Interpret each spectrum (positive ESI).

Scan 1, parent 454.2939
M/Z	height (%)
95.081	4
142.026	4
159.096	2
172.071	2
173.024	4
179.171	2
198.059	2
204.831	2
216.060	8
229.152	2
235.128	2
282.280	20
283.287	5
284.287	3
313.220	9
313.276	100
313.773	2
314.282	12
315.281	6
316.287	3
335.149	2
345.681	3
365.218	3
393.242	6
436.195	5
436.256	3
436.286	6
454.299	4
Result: LPE 16:0, C21H44NO7P, [M+H]+; lysophosphatidylethanolamine by its class-specific fragments. tR 282 s.
Peaks:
- 142.026: C2H9NO4P+
- 282.280: C18H36NO+
- 393.242: C19H38O6P+

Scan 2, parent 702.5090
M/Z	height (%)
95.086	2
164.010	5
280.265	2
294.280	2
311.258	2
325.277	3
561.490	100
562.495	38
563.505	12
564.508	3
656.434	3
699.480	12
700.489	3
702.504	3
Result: Lipid: PE 33:2 (C38H72NO8P, [M+H]+). tR 540 s.
Peaks:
- 561.490: C36H65O4+
- 563.505: C36H67O4+
- 702.504: C38H73NO8P+ precursor

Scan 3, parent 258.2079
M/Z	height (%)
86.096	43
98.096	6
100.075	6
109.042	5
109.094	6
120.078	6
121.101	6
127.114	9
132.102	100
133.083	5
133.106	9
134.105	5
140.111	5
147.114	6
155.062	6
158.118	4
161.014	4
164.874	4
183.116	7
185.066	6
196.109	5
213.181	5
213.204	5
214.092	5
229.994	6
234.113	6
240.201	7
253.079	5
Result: Ion C14H28NO3+, likely [M+H]+ of C14H27NO3; structure open. Likely class: Carboxylic acids and derivatives. Estimated probability 0.98. tR 231 s.
Peaks:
- 86.096: C5H12N+
- 98.096: C6H12N+
- 100.075: C5H10NO+
- 121.101: C9H13+
- 132.102: C6H14NO2+
- 158.118: C8H16NO2+
Ranked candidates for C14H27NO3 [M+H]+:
- Leu-C8:0, CCCCCCCC(=O)NC(CC(C)C)C(=O)O, p=0.21
- other, p=0.79

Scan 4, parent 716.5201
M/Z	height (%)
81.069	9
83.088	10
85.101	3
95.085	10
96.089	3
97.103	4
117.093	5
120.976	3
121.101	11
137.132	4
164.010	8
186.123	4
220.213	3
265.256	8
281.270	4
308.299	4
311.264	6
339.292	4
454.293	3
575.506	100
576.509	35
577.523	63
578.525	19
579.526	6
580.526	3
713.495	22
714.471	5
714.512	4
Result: [M+H]+ of PE 34:2, C39H74NO8P (rule-based lipid annotation). tR 474 s.
Peaks:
- 95.085: C7H11+
- 121.101: C9H13+
- 137.132: C10H17+
- 575.506: C37H67O4+
- 577.523: C37H69O4+

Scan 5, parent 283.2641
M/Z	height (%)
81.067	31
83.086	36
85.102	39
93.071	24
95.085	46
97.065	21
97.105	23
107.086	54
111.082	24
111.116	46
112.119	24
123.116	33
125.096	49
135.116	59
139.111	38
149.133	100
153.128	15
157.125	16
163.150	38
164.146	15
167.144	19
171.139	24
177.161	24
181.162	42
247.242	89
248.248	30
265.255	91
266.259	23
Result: Composition C18H35O2+; not identified further. Estimated probability 1.00. tR 422 s.
Peaks:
- 83.086: C6H11+
- 93.071: C7H9+
- 95.085: C7H11+
- 97.065: C6H9O+
- 107.086: C8H11+
- 111.116: C8H15+
- 123.116: C9H15+
- 125.096: C8H13O+
- 139.111: C9H15O+
- 149.133: C11H17+
- 153.128: C10H17O+
- 247.242: C18H31+

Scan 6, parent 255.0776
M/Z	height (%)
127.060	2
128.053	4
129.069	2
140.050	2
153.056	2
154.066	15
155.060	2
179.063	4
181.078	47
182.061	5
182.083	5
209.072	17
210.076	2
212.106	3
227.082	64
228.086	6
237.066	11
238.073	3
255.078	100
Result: Ion C14H11N2O3+, likely [M+H]+ of C14H10N2O3; structure open. Estimated probability 0.97. tR 190 s.
Peaks:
- 154.066: C11H8N+
- 182.061: C12H8NO+
- 209.072: C13H9N2O+
- 227.082: C13H11N2O2+
- 237.066: C14H9N2O2+
- 255.078: C14H11N2O3+ precursor
Ranked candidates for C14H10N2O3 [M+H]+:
- 9H-Pyrido(3,4-b)indole-3-carboxylic acid, 1-acetyl-, CC(=O)c1nc(C(=O)O)cc2c1[nH]c1ccccc12, p=0.15
- O=C(O)c1cc2c([nH]c3ccccc32)c(C=CO)n1 (in silico), p=0.10
- other, p=0.75

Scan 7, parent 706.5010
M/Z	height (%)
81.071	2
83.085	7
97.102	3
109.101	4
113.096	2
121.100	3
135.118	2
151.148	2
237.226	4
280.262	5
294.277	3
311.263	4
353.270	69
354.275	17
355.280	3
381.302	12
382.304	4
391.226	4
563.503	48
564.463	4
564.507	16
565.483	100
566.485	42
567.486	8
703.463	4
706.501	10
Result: Composition C37H73NO9P+; not identified further. Likely class: Glycerophospholipids. Estimated probability 0.98. tR 481 s.
Peaks:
- 83.085: C6H11+
- 353.270: C21H37O4+
- 381.302: C23H41O4+
- 563.503: C36H67O4+
- 565.483: C35H65O5+
- 706.501: C37H73NO9P+ precursor

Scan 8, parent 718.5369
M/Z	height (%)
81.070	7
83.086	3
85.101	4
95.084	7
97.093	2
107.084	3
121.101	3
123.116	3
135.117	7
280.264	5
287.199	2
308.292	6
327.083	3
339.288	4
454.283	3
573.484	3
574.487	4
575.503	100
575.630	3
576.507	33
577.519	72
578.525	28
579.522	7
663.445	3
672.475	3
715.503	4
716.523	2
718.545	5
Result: PE 34:1, C39H76NO8P, [M+H]+; phosphatidylethanolamine by its class-specific fragments. tR 521 s.
Peaks:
- 81.070: C6H9+
- 85.101: C6H13+
- 135.117: C10H15+
- 280.264: C18H34NO+
- 339.288: C21H39O3+
- 575.503: C37H67O4+
- 577.519: C37H69O4+
- 578.525: C33H73NO4P+
- 718.545: C39H77NO8P+ precursor

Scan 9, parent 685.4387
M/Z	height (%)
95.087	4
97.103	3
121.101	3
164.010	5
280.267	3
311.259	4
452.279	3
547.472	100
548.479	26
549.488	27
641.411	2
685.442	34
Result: Unassigned. tR 520 s.

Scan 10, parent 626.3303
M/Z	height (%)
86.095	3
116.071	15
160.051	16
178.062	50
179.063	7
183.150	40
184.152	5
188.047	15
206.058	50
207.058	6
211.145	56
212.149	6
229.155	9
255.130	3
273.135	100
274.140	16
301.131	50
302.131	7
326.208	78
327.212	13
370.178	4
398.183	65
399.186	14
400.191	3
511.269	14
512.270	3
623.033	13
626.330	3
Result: Ion C31H44N7O7+, likely [M+H]+ of C31H43N7O7; structure open. Likely class: Carboxylic acids and derivatives. Estimated probability 0.96. tR 190 s.
Peaks:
- 116.071: C5H10NO2+
- 160.051: C8H6N3O+
- 178.062: C8H8N3O2+
- 183.150: C10H19N2O+
- 188.047: C11H8O3+•
- 211.145: C11H19N2O2+
- 229.155: C11H21N2O3+
- 301.131: C15H17N4O3+
- 398.183: C20H24N5O4+
- 626.330: C31H44N7O7+ precursor

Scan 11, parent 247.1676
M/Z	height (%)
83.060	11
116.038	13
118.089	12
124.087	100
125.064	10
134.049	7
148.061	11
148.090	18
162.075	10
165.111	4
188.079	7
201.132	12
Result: Composition C12H19N6+; not identified further. Estimated probability 0.94. tR 717 s.
Peaks:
- 83.060: C4H7N2+
- 124.087: C6H10N3+
- 148.061: C6H6N5+

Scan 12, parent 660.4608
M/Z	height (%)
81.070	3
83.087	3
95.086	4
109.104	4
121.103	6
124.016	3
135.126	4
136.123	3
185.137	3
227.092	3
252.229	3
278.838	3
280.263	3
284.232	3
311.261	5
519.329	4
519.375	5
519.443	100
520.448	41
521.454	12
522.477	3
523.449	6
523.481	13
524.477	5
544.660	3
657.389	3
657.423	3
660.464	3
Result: Lipid: PE 30:2 (C35H66NO8P, [M+H]+). tR 465 s.
Peaks:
- 95.086: C7H11+
- 519.443: C33H59O4+
- 523.449: C29H64O5P+
- 660.464: C35H67NO8P+ precursor

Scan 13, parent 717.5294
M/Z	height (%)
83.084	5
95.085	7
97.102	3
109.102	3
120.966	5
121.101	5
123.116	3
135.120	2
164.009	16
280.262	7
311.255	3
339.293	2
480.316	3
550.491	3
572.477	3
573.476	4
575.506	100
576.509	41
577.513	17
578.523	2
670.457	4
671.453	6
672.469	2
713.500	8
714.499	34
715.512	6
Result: Unassigned. tR 583 s.

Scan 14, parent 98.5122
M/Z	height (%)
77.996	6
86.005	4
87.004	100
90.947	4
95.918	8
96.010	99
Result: Unknown. tR 639 s.

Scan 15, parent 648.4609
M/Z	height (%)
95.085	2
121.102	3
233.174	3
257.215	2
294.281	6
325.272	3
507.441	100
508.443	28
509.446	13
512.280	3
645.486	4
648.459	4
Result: PE 29:1, C34H66NO8P, [M+H]+; phosphatidylethanolamine by its class-specific fragments. Sum composition; the individual chains are not resolved. tR 482 s.
Peaks:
- 507.441: C32H59O4+
- 648.459: C34H67NO8P+ precursor

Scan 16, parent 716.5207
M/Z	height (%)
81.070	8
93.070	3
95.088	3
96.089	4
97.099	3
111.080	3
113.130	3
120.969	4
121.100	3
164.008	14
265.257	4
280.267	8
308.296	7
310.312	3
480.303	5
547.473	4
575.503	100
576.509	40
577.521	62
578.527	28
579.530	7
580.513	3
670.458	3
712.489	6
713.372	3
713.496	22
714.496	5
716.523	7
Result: Level 3: PE 34:2 | C39H74NO8P | [M+H]+. Sum composition; the individual chains are not resolved. tR 507 s.
Peaks:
- 81.070: C6H9+
- 308.296: C20H38NO+
- 575.503: C37H67O4+
- 577.521: C37H69O4+
- 716.523: C39H75NO8P+ precursor

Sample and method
Organism or sample type: Escherichia coli
MS platform: maXis 4G
Preparation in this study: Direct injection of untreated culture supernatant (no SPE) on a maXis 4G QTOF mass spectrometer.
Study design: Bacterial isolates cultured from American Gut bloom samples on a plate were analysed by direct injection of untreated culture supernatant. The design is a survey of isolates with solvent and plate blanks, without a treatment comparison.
Method: direct injection, maXis 4G
Setting: American Gut bloom isolates
Material: culture supernatant
Extract: untreated, no SPE
Dataset: AMG Bloom Attack untreated supernatant
MassIVE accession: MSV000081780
